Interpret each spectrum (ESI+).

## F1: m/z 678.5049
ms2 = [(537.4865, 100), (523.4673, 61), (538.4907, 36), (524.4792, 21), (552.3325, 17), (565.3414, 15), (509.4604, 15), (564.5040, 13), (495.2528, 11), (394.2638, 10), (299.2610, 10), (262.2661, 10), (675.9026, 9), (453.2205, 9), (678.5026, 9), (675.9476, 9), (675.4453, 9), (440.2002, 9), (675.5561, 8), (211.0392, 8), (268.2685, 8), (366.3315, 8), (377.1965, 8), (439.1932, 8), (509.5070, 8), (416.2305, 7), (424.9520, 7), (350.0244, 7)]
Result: Fragments are those of a phosphatidylethanolamine. Mass fits PE 31:0, C36H72NO8P, as [M+H]+. Sum composition; the individual chains are not resolved. RT = 9.9 min.
Peaks:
  299.2610 C21H33N+•
  509.4604 C35H59NO+•
  537.4865 C34H65O4+
  678.5026 C36H73NO8P+ precursor

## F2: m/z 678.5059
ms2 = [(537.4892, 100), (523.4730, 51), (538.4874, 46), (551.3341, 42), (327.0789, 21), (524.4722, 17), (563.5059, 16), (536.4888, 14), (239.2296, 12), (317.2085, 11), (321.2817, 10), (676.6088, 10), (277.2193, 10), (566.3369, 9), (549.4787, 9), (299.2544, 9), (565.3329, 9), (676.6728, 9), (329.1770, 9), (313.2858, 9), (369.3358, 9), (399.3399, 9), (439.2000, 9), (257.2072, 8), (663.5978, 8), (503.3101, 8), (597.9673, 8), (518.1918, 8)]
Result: PE 31:0, C36H72NO8P, [M+H]+; phosphatidylethanolamine by its class-specific fragments. RT = 9.9 min.
Peaks:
  369.3358 C23H45O3+
  523.4730 C33H63O4+
  537.4892 C34H65O4+

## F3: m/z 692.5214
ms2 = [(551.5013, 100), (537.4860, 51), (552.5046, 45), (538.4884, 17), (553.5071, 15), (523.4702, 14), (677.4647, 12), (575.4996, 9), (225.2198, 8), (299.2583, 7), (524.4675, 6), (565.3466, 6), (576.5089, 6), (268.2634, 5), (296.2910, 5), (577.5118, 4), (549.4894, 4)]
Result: Level 3: PE 32:0 | C37H74NO8P | [M+H]+. Sum composition; the individual chains are not resolved. RT = 9.9 min.
Peaks:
  268.2634 C17H34NO+
  299.2583 C18H35O3+
  523.4702 C33H63O4+
  524.4675 C32H62NO4+
  537.4860 C34H65O4+
  551.5013 C35H67O4+
  576.5089 C33H71NO4P+

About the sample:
Instrument: maXis
Study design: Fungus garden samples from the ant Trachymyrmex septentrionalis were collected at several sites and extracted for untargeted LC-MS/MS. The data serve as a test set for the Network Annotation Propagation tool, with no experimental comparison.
Method: C18 reversed phase, ESI, maXis Q-TOF
Run type: blank
Project: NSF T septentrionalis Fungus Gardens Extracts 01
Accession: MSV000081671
